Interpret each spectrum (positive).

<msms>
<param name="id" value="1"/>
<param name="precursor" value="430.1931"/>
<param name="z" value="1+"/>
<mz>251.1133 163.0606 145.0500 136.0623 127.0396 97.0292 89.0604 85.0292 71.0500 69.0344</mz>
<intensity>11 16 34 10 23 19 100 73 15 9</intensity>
<label>"C10H19O7+ (loss of C6H13NO5)" "C6H11O5+" "C6H9O4+" "" "C6H7O3+" "C5H5O2+" "C4H9O2+" "C4H5O2+" "C4H7O+" "C4H5O+"</label>
</msms>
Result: C16H32NO12+; most likely C16H28O12 as [M+NH4]+. No structure assigned. tR 69 s.

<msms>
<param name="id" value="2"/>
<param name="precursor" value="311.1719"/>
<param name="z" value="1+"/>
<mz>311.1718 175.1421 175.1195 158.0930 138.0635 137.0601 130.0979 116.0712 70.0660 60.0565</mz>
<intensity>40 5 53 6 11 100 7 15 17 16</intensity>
<label>"C14H23N4O4+ precursor" "" "C6H15N4O2+ (loss of C8H8O2)" "C6H12N3O2+ (loss of C8H11NO2)" "" "C8H9O2+ (loss of C6H14N4O2)" "C5H12N3O+ (loss of C9H11NO3)" "C5H10NO2+ (loss of C9H13N3O2)" "C4H8N+" ""</label>
</msms>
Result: C14H23N4O4+; most likely C14H22N4O4 as [M+H]+. No structure assigned. Likely class: Carboxylic acids and derivatives. tR 71 s.
Candidates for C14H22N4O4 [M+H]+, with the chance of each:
- COc1cc(CNC(CCCNC(=N)N)C(=O)O)ccc1O, p=0.33
- COc1cc(CNC(=N)NCCCC(N)C(=O)O)ccc1O, p=0.09
- none of these, p=0.58

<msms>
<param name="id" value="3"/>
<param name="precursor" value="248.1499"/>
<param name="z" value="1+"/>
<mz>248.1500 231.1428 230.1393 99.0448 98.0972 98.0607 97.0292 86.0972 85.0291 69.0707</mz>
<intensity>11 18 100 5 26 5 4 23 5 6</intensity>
<label>"C11H22NO5+ precursor" "" "C11H20NO4+ (loss of H2O)" "C5H7O2+ (loss of C6H15NO3)" "C6H12N+ (loss of C5H10O5)" "C5H8NO+ (loss of C6H14O4)" "C5H5O2+ (loss of C6H17NO3)" "C5H12N+ (loss of C6H10O5)" "C4H5O2+ (loss of C7H17NO3)" "C5H9+ (loss of C6H13NO5)"</label>
</msms>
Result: C11H22NO5+; most likely C11H21NO5 as [M+H]+. No structure assigned. tR 71 s.
Candidates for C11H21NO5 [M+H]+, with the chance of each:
- OCC1OC(O)(CN2CCCCC2)C(O)C1O, p=0.12
- 2-(hydroxymethyl)-6-piperidin-1-yloxane-3,4,5-triol, OCC1OC(N2CCCCC2)C(O)C(O)C1O, p=0.05
- none of these, p=0.83

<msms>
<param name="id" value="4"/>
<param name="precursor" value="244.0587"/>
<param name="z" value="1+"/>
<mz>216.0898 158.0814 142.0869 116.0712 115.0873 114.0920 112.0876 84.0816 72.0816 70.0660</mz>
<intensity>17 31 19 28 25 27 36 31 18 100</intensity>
<label>"" "C7H12NO3+ (loss of CH3KO2)" "C7H12NO2+ (loss of CH3KO3)" "C5H10NO2+ (loss of C3H5KO3)" "" "C6H12NO+ (loss of C2H3KO4)" "" "C5H10N+ (loss of C3H5KO5)" "C4H10N+ (loss of C4H5KO5)" "C4H8N+ (loss of C4H7KO5)"</label>
</msms>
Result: C8H15KNO5+; most likely C8H15NO5 as [M+K]+. No structure assigned. Likely class: Carboxylic acids and derivatives. This ion alone may not settle the call. tR 71 s.

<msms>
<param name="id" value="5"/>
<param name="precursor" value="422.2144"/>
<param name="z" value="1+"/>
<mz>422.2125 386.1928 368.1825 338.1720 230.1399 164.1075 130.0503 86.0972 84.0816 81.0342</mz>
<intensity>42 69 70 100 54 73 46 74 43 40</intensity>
<label>"C17H32N3O9+ precursor" "" "" "C16H24N3O5+ (loss of CH8O4)" "C11H20NO4+ (loss of C6H12N2O5)" "C10H14NO+" "C5H8NO3+" "C5H12N+" "C5H10N+" "C5H5O+"</label>
</msms>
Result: C17H32N3O9+; most likely C17H31N3O9 as [M+H]+. No structure assigned. Likely class: Carboxylic acids and derivatives. tR 73 s.

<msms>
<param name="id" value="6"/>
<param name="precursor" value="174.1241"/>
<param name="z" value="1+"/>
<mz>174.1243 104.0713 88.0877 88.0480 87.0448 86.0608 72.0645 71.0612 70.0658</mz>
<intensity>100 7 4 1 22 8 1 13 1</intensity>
<label>"C7H16N3O2+ precursor" "C4H10NO2+ (loss of C3H6N2)" "C3H10N3+ (loss of C4H6O2)" "" "C4H7O2+ (loss of C3H9N3)" "C4H8NO+ (loss of C3H8N2O)" "" "C3H7N2+ (loss of C4H9NO2)" ""</label>
</msms>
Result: C7H16N3O2+; most likely C7H15N3O2 as [M+H]+. No structure assigned. tR 73 s.
Candidates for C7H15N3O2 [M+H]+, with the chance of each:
- 4-[[amino(dimethylamino)methylidene]amino]butanoic acid, CN(C)C(N)=NCCCC(=O)O, p=0.14
- none of these, p=0.86

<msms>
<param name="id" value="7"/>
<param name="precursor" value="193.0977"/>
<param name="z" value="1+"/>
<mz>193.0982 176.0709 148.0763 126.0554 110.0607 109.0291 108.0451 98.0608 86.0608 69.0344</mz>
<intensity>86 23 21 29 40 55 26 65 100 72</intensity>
<label>"C10H13N2O2+ precursor" "C10H10NO2+ (loss of NH3)" "C9H10NO+ (loss of CH3NO)" "C6H8NO2+ (loss of C4H5N)" "C6H8NO+ (loss of C4H5NO)" "C6H5O2+ (loss of C4H8N2)" "C6H6NO+ (loss of C4H7NO)" "C5H8NO+ (loss of C5H5NO)" "C4H8NO+ (loss of C6H5NO)" "C4H5O+ (loss of C6H8N2O)"</label>
</msms>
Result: Ion formula C10H13N2O2+; adduct and structure open. tR 74 s.

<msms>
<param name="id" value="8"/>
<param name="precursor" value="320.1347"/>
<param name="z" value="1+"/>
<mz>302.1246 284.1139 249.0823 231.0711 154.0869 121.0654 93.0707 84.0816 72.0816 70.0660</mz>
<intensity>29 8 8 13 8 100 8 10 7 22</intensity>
<label>"C13H20NO7+ (loss of H2O)" "C13H18NO6+ (loss of 2 H2O)" "" "" "C8H12NO2+ (loss of C5H10O6)" "C8H9O+ (loss of C5H13NO7)" "C7H9+" "C5H10N+" "C4H10N+" "C4H8N+"</label>
</msms>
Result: Best ion formula, uncertain: C13H22NO8+. tR 75 s.

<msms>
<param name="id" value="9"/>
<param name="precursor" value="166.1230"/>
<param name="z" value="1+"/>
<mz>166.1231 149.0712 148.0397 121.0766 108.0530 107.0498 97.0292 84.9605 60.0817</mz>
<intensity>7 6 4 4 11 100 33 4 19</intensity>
<label>"C10H16NO+ precursor" "" "" "" "" "C7H7O+ (loss of C3H9N)" "" "" "C3H10N+ (loss of C7H6O)"</label>
</msms>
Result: Ion formula C10H16NO+; adduct and structure open. tR 77 s.

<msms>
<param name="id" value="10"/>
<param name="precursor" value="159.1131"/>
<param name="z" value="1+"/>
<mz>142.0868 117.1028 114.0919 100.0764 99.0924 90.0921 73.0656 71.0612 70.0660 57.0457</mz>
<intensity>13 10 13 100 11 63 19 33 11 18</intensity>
<label>"C7H12NO2+ (loss of NH3)" "C5H13N2O+ (loss of C2H2O)" "C6H12NO+ (loss of CH3NO)" "C5H10NO+ (loss of C2H5NO)" "C5H11N2+ (loss of C2H4O2)" "C4H12NO+ (loss of C3H3NO)" "C4H9O+ (loss of C3H6N2O)" "C3H7N2+ (loss of C4H8O2)" "C4H8N+ (loss of C3H7NO2)" "C2H5N2+ (loss of C5H10O2)"</label>
</msms>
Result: C7H15N2O2+; most likely C7H14N2O2 as [M+H]+. No structure assigned. tR 79 s.

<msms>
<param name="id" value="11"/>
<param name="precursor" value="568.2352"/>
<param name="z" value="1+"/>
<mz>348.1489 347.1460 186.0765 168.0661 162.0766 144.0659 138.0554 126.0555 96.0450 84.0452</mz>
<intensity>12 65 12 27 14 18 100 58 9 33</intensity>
<label>"" "C14H23N2O8+" "C8H12NO4+" "C8H10NO3+" "C6H12NO4+" "C6H10NO3+" "C7H8NO2+" "C6H8NO2+" "C5H6NO+" "C4H6NO+"</label>
</msms>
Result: C22H38N3O14+; most likely C22H37N3O14 as [M+H]+. No structure assigned. Likely class: Organooxygen compounds. tR 82 s.
Candidates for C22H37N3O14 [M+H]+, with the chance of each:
- (NAG)(NAM)-A, CC(=O)NC1C(OC2C(CO)OC(O)C(NC(C)=O)C2OC(C)C(=O)NC(C)C(=O)O)OC(CO)C(O)C1O, p=0.11
- CC(=O)NC1C(O)OC(CO)C(OC2OC(CO)C(O)C(OC(C)C(=O)NC(C)C(=O)O)C2NC(C)=O)C1O (in silico), p=0.05
- none of these, p=0.84

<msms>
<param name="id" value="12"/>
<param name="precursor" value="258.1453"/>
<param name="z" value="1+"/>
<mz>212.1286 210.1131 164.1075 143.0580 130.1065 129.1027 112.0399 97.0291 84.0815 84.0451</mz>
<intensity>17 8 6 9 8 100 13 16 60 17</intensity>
<label>"" "" "C10H14NO+ (loss of CH6N2O3)" "" "" "C6H13N2O+ (loss of C5H7NO3)" "C5H6NO2+ (loss of C6H14N2O2)" "C5H5O2+ (loss of C6H15N3O2)" "C5H10N+ (loss of C6H10N2O4)" "C4H6NO+ (loss of C7H14N2O3)"</label>
</msms>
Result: Ion formula C11H20N3O4+; adduct and structure open. Likely class: Carboxylic acids and derivatives. tR 82 s.
Candidates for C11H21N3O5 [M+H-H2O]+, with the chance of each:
- gamma-Glutamyllysine, NCCCCC(NC(=O)CCC(N)C(=O)O)C(=O)O, p=0.13
- none of these, p=0.87

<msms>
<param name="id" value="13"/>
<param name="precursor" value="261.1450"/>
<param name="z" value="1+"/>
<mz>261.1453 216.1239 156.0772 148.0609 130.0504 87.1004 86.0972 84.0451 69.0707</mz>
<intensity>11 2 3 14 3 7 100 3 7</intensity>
<label>"C11H21N2O5+ precursor" "" "" "C5H10NO4+ (loss of C6H11NO)" "C5H8NO3+ (loss of C6H13NO2)" "" "C5H12N+ (loss of C6H9NO5)" "C4H6NO+ (loss of C7H15NO4)" "C5H9+ (loss of C6H12N2O5)"</label>
</msms>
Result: Leu-Glu, C11H20N2O5, [M+H]+, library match (level 2). SMILES C(CC(NC(=O)C(N)CC(C)C)C(=O)O)C(=O)O Alternative with the same formula: Isoleucylglutamate (CCC(C)C(N)C(=O)NC(CCC(=O)O)C(=O)O). (Organic acids and derivatives / Carboxylic acids and derivatives). tR 82 s.

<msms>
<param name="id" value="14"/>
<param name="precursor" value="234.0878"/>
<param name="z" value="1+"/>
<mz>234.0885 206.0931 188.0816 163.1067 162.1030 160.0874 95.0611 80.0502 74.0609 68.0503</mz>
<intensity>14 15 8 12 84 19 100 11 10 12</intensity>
<label>"C11H12N3O3+ precursor" "C10H12N3O2+ (loss of CO)" "" "" "C9H12N3+ (loss of C2O3)" "C9H10N3+ (loss of C2H2O3)" "C5H7N2+ (loss of C6H5NO3)" "C5H6N+ (loss of C6H6N2O3)" "C3H8NO+ (loss of C8H4N2O2)" "C4H6N+ (loss of C7H6N2O3)"</label>
</msms>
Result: C11H12N3O3+; most likely C11H11N3O3 as [M+H]+. No structure assigned. tR 82 s.
Candidates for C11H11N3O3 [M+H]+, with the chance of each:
- O=Cc1cccn1C(Cc1cnc[nH]1)C(=O)O (in silico), p=0.13
- none of these, p=0.87

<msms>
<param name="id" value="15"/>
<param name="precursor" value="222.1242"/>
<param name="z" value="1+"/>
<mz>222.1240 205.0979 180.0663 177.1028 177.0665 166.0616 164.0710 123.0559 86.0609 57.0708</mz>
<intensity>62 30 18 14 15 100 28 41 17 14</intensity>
<label>"C11H16N3O2+ precursor" "C11H13N2O2+ (loss of NH3)" "" "C10H13N2O+ (loss of CH3NO)" "C9H9N2O2+ (loss of C2H7N)" "C7H8N3O2+ (loss of C4H8)" "C9H10NO2+ (loss of C2H6N2)" "C6H7N2O+ (loss of C5H9NO)" "C4H8NO+ (loss of C7H8N2O)" "C4H9+ (loss of C7H7N3O2)"</label>
</msms>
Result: Best ion formula, uncertain: C11H16N3O2+. tR 83 s.

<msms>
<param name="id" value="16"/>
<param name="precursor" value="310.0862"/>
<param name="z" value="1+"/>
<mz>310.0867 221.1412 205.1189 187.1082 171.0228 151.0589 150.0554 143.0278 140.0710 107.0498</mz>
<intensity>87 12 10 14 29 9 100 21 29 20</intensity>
<label>"C13H16N3O4S+ precursor" "" "" "" "C6H7N2O2S+ (loss of C7H9NO2)" "" "C8H8NO2+ (loss of C5H8N2O2S)" "C5H7N2OS+ (loss of C8H9NO3)" "C7H10NO2+ (loss of C6H6N2O2S)" "C7H7O+"</label>
</msms>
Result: C13H16N3O4S+; most likely C13H15N3O4S as [M+H]+. No structure assigned. tR 83 s.

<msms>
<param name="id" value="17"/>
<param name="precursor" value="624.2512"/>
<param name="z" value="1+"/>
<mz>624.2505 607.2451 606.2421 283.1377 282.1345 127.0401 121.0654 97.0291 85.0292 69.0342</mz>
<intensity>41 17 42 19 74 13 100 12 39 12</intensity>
<label>"C26H42NO16+ precursor" "" "C26H40NO15+ (loss of H2O)" "" "C14H20NO5+" "C6H7O3+" "C8H9O+" "C5H5O2+" "C4H5O2+" "C4H5O+"</label>
</msms>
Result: Ion formula C26H42NO16+; adduct and structure open. Likely class: Organooxygen compounds. tR 84 s.

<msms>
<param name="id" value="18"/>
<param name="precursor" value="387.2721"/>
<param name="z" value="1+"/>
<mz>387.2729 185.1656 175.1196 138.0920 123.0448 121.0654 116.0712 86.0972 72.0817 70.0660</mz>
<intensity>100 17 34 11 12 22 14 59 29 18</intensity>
<label>"C17H35N6O4+ precursor" "C10H21N2O+" "C6H15N4O2+" "C8H12NO+" "C7H7O2+" "C8H9O+" "C5H10NO2+" "C5H12N+" "C4H10N+" "C4H8N+"</label>
</msms>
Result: C17H35N6O4+; most likely C17H34N6O4 as [M+H]+. No structure assigned. Likely class: Polypeptides. tR 85 s.

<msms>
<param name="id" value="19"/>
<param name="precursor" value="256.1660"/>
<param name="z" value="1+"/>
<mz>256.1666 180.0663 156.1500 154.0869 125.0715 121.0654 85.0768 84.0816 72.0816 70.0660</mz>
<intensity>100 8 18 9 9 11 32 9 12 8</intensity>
<label>"C12H22N3O3+ precursor" "" "C8H18N3+ (loss of C4H4O3)" "C8H12NO2+ (loss of C4H10N2O)" "C6H9N2O+ (loss of C6H13NO2)" "C8H9O+ (loss of C4H13N3O2)" "C4H9N2+ (loss of C8H13NO3)" "C5H10N+ (loss of C7H12N2O3)" "C4H10N+ (loss of C8H12N2O3)" "C4H8N+ (loss of C8H14N2O3)"</label>
</msms>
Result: Best ion formula, uncertain: C12H22N3O3+. This ion alone may not settle the call. tR 85 s.

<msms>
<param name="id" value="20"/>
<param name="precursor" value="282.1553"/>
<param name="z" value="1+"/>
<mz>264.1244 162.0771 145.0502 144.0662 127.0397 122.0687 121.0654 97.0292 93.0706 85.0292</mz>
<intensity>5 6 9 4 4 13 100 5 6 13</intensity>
<label>"" "C6H12NO4+ (loss of C5H12O3)" "C6H9O4+ (loss of C5H15NO3)" "" "C6H7O3+ (loss of C5H17NO4)" "" "C8H9O+ (loss of C3H15NO6)" "C5H5O2+ (loss of C6H19NO5)" "C7H9+ (loss of C4H15NO7)" "C4H5O2+ (loss of C7H19NO5)"</label>
</msms>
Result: C11H24NO7+; most likely C11H20O7 as [M+NH4]+. No structure assigned. tR 88 s.
Candidates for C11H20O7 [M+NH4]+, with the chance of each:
- CC(C)CC(=O)OC1OC(CO)C(O)C(O)C1O, p=0.06
- CC(=CCOC1OC(CO)C(O)C(O)C1O)CO, p=0.06
- none of these, p=0.88

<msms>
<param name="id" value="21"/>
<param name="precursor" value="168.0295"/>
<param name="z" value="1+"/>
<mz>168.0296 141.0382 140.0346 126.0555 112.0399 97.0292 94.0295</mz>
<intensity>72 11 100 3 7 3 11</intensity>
<label>"C7H6NO4+ precursor" "" "C6H6NO3+ (loss of CO)" "" "C5H6NO2+ (loss of C2O2)" "" "C5H4NO+ (loss of C2H2O3)"</label>
</msms>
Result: Ion formula C7H6NO4+; adduct and structure open. Likely class: Pyridines and derivatives. tR 88 s.

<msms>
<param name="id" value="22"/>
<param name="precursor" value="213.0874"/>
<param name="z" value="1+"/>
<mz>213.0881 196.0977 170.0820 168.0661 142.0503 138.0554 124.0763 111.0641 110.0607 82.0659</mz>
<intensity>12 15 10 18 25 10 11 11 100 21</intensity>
<label>"C9H13N2O4+ precursor" "" "C8H12NO3+ (loss of HNCO)" "C8H10NO3+ (loss of CH3NO)" "C6H8NO3+ (loss of C3H5NO)" "C7H8NO2+ (loss of C2H5NO2)" "C7H10NO+ (loss of C2H3NO3)" "" "C6H8NO+ (loss of C3H5NO3)" "C5H8N+ (loss of C4H5NO4)"</label>
</msms>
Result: Ion formula C9H13N2O4+; adduct and structure open. tR 88 s.

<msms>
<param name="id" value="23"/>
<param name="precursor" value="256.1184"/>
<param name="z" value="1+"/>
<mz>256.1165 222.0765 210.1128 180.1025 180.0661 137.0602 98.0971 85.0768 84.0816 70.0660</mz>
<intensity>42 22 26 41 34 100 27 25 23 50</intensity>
<label>"C12H18NO5+ precursor" "C11H12NO4+ (loss of CH6O)" "C11H16NO3+ (loss of CH2O2)" "C10H14NO2+ (loss of C2H4O3)" "C9H10NO3+ (loss of C3H8O2)" "C8H9O2+ (loss of C4H9NO3)" "C6H12N+ (loss of C6H6O5)" "" "C5H10N+ (loss of C7H8O5)" "C4H8N+ (loss of C8H10O5)"</label>
</msms>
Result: C12H18NO5+; most likely C12H17NO5 as [M+H]+. No structure assigned. tR 88 s.
Candidates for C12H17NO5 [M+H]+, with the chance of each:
- COc1cc(CNC(C(=O)O)C(C)O)ccc1O, p=0.32
- CC(O)C(NCCc1ccc(O)c(O)c1)C(=O)O (in silico), p=0.08
- none of these, p=0.60

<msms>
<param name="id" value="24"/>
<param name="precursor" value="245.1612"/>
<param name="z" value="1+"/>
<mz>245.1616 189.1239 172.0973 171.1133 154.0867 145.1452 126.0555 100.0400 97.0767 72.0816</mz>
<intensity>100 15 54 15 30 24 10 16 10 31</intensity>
<label>"C10H21N4O3+ precursor" "C8H17N2O3+ (loss of C2H4N2)" "C8H14NO3+ (loss of C2H7N3)" "C8H15N2O2+ (loss of C2H6N2O)" "C8H12NO2+ (loss of C2H9N3O)" "C6H17N4+ (loss of C4H4O3)" "C6H8NO2+ (loss of C4H13N3O)" "C4H6NO2+ (loss of C6H15N3O)" "C5H9N2+ (loss of C5H12N2O3)" "C4H10N+ (loss of C6H11N3O3)"</label>
</msms>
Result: C10H21N4O3+; most likely C10H20N4O3 as [M+H]+. No structure assigned. tR 88 s.

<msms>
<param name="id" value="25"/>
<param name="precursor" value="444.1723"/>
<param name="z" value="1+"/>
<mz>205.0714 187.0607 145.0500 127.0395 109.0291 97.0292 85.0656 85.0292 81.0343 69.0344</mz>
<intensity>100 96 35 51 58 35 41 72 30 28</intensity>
<label>"C8H13O6+" "C8H11O5+" "C6H9O4+" "C6H7O3+" "C6H5O2+" "C5H5O2+" "C5H9O+" "C4H5O2+" "C5H5O+" "C4H5O+"</label>
</msms>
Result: C16H30NO13+; most likely C16H26O13 as [M+NH4]+. No structure assigned. tR 89 s.
Candidates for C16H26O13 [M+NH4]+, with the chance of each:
- CC(=O)OCC1OC(OC2OC(COC(C)=O)C(O)C(O)C2O)C(O)C(O)C1O, p=0.10
- CC(=O)OCC1OC(OC2C(COC(C)=O)OC(O)C(O)C2O)C(O)C(O)C1O, p=0.05
- 6',6''-diacetyl-beta-sophorose, CC(=O)OCC1OC(OC2C(O)OC(COC(C)=O)C(O)C2O)C(O)C(O)C1O, p=0.04
- none of these, p=0.81

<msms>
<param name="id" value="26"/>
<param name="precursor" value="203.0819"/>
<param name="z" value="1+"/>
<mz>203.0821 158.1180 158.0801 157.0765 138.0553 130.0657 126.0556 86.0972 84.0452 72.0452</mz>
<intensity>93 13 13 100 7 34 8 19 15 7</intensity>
<label>"C11H11N2O2+ precursor" "" "" "C10H9N2+ (loss of CH2O2)" "C7H8NO2+ (loss of C4H3N)" "C9H8N+ (loss of C2H3NO2)" "C6H8NO2+ (loss of C5H3N)" "" "C4H6NO+ (loss of C7H5NO)" "C3H6NO+ (loss of C8H5NO)"</label>
</msms>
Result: Ion formula C11H11N2O2+; adduct and structure open. tR 91 s.

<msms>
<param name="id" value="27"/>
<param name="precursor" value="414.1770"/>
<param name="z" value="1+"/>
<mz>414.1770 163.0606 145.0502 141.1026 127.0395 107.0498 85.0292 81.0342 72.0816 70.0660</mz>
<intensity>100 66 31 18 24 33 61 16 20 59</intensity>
<label>"C19H28NO9+ precursor" "C6H11O5+" "C6H9O4+" "" "C6H7O3+" "C7H7O+" "C4H5O2+" "C5H5O+" "C4H10N+" "C4H8N+"</label>
</msms>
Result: The ion is best explained as C19H28NO9+. tR 92 s.

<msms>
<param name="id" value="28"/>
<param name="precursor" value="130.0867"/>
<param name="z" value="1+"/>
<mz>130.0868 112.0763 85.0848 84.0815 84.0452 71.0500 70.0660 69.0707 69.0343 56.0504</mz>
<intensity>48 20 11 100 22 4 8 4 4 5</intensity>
<label>"C6H12NO2+ precursor" "C6H10NO+ (loss of H2O)" "" "C5H10N+ (loss of CH2O2)" "" "" "" "C5H9+ (loss of CH3NO2)" "C4H5O+ (loss of C2H7NO)" "C3H6N+ (loss of C3H6O2)"</label>
</msms>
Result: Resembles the [M+H]+ spectrum of 4-Piperidinecarboxamide (NC(=O)C1CCNCC1, m/z 129.1022); the precursor differs by +O -HN. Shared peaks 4, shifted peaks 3. Likely C6H11NO2, observed as [M+H]+. The link is tentative. tR 94 s.

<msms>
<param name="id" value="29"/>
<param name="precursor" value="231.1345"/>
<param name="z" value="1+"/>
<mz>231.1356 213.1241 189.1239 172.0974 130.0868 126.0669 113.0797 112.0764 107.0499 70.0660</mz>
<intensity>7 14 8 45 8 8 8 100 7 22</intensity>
<label>"C10H19N2O4+ precursor" "C10H17N2O3+ (loss of H2O)" "C8H17N2O3+ (loss of C2H2O)" "C8H14NO3+ (loss of C2H5NO)" "C6H12NO2+ (loss of C4H7NO2)" "" "" "C6H10NO+ (loss of C4H9NO3)" "C7H7O+ (loss of C3H12N2O3)" "C4H8N+ (loss of C6H11NO4)"</label>
</msms>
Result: C10H19N2O4+; most likely C10H18N2O4 as [M+H]+. No structure assigned. Likely class: Carboxylic acids and derivatives. tR 95 s.

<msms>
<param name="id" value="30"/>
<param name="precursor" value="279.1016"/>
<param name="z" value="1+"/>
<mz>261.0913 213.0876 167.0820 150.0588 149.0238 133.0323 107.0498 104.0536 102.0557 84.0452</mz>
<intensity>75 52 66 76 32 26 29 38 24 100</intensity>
<label>"C10H17N2O4S+ (loss of H2O)" "C9H13N2O4+ (loss of CH6OS)" "C8H11N2O2+ (loss of C2H8O3S)" "C5H12NO2S+ (loss of C5H7NO3)" "C8H5O3+ (loss of C2H14N2O2S)" "C5H9O2S+ (loss of C5H10N2O3)" "C7H7O+ (loss of C3H12N2O4S)" "C4H10NS+ (loss of C6H9NO5)" "C4H8NO2+ (loss of C6H11NO3S)" "C4H6NO+ (loss of C6H13NO4S)"</label>
</msms>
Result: Ion formula C10H19N2O5S+; adduct and structure open. Likely class: Carboxylic acids and derivatives. tR 95 s.

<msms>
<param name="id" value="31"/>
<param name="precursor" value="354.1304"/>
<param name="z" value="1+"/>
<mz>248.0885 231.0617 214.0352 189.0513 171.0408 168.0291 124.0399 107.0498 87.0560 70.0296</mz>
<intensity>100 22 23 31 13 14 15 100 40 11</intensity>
<label>"C8H14N3O6+ (loss of C7H6O)" "C8H11N2O6+ (loss of C7H9NO)" "C8H8NO6+ (loss of C7H12N2O)" "C6H9N2O5+ (loss of C9H11NO2)" "C6H7N2O4+ (loss of C9H13NO3)" "" "C6H6NO2+" "C7H7O+" "C3H7N2O+" "C3H4NO+"</label>
</msms>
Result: C15H20N3O7+; most likely C15H19N3O7 as [M+H]+. No structure assigned. tR 95 s.

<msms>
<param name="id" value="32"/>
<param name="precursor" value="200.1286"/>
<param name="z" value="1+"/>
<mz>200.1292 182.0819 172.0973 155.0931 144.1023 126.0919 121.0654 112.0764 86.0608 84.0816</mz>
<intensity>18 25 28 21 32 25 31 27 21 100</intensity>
<label>"C10H18NO3+ precursor" "" "C8H14NO3+ (loss of C2H4)" "" "C7H14NO2+ (loss of C3H4O)" "C7H12NO+ (loss of C3H6O2)" "C8H9O+ (loss of C2H9NO2)" "C6H10NO+ (loss of C4H8O2)" "C4H8NO+ (loss of C6H10O2)" "C5H10N+ (loss of C5H8O3)"</label>
</msms>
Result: Ion formula C10H18NO3+; adduct and structure open. tR 96 s.

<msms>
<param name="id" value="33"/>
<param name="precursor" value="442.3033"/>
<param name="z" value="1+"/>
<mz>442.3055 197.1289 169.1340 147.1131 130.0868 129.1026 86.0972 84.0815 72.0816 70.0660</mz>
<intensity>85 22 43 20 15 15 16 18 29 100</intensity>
<label>"C21H40N5O5+ precursor" "C10H17N2O2+" "C9H17N2O+" "C6H15N2O2+" "C6H12NO2+" "C6H13N2O+" "C5H12N+" "C5H10N+" "C4H10N+" "C4H8N+"</label>
</msms>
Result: C21H40N5O5+; most likely C21H39N5O5 as [M+H]+. No structure assigned. Likely class: Polypeptides. tR 97 s.
Candidates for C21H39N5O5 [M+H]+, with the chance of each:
- CC(C)C(N)C(=O)N1CCCC1C(=O)NC(C(=O)NC(CCCCN)C(=O)O)C(C)C (in silico), p=0.15
- none of these, p=0.85

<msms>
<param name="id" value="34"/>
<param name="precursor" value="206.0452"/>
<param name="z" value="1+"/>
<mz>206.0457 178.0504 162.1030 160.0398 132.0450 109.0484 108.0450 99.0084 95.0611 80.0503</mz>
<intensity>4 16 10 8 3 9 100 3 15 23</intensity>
<label>"C10H8NO4+ precursor" "C9H8NO3+ (loss of CO)" "" "C9H6NO2+ (loss of CH2O2)" "" "" "C6H6NO+ (loss of C4H2O3)" "" "" ""</label>
</msms>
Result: Ion formula C10H8NO4+; adduct and structure open. tR 97 s.

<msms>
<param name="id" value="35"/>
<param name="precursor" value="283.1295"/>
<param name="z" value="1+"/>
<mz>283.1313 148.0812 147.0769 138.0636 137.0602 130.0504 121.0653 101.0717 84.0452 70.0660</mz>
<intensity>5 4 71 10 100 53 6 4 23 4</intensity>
<label>"C13H19N2O5+ precursor" "" "C5H11N2O3+ (loss of C8H8O2)" "" "C8H9O2+ (loss of C5H10N2O3)" "C5H8NO3+ (loss of C8H11NO2)" "C8H9O+ (loss of C5H10N2O4)" "C4H9N2O+ (loss of C9H10O4)" "C4H6NO+ (loss of C9H13NO4)" "C4H8N+"</label>
</msms>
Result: C13H19N2O5+; most likely C13H18N2O5 as [M+H]+. No structure assigned. Likely class: Carboxylic acids and derivatives. tR 98 s.
Candidates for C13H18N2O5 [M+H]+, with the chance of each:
- COc1cc(CNC(CCC(N)=O)C(=O)O)ccc1O, p=0.13
- COc1cc(CNC(=O)CCC(N)C(=O)O)ccc1O (in silico), p=0.06
- none of these, p=0.81

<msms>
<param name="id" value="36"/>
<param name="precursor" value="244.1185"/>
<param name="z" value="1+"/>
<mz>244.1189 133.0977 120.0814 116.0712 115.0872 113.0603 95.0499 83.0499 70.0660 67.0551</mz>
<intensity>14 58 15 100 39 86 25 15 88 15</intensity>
<label>"C11H18NO5+ precursor" "" "C8H10N+ (loss of C3H8O5)" "C5H10NO2+ (loss of C6H8O3)" "" "C6H9O2+ (loss of C5H9NO3)" "C6H7O+ (loss of C5H11NO4)" "C5H7O+ (loss of C6H11NO4)" "C4H8N+ (loss of C7H10O5)" "C5H7+ (loss of C6H11NO5)"</label>
</msms>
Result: Ion formula C11H18NO5+; adduct and structure open. tR 98 s.

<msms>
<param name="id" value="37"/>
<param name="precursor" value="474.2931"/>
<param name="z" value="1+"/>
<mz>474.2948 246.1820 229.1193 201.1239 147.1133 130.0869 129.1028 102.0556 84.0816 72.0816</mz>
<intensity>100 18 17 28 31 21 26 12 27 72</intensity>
<label>"C21H40N5O7+ precursor" "C11H24N3O3+" "C10H17N2O4+" "C9H17N2O3+" "C6H15N2O2+" "C6H12NO2+" "C6H13N2O+" "C4H8NO2+" "C5H10N+" "C4H10N+"</label>
</msms>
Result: C21H40N5O7+; most likely C21H39N5O7 as [M+H]+. No structure assigned. Likely class: Polypeptides. tR 99 s.

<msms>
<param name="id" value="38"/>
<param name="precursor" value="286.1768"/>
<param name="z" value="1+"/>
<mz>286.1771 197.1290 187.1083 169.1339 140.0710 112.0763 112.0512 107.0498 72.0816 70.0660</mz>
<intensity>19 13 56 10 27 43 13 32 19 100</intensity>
<label>"C13H24N3O4+ precursor" "C10H17N2O2+ (loss of C3H7NO2)" "C8H15N2O3+ (loss of C5H9NO)" "C9H17N2O+ (loss of C4H7NO3)" "C7H10NO2+ (loss of C6H14N2O2)" "C6H10NO+ (loss of C7H14N2O3)" "C4H6N3O+ (loss of C9H18O3)" "C7H7O+ (loss of C6H17N3O3)" "C4H10N+" "C4H8N+"</label>
</msms>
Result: C13H24N3O4+; most likely C13H23N3O4 as [M+H]+. No structure assigned. tR 101 s.

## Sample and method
Organism: Cyrtopodium glutiniferum
MS platform: Q Exactive Plus
Preparation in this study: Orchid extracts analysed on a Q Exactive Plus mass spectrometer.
Study design: Extracts of the orchid Cyrtopodium glutiniferum from the Brazilian Atlantic Forest were profiled by LC-MS for bioprospecting of potentially therapeutic compounds. Runs come from two sample groups, each with three samples injected in triplicate.
Dataset: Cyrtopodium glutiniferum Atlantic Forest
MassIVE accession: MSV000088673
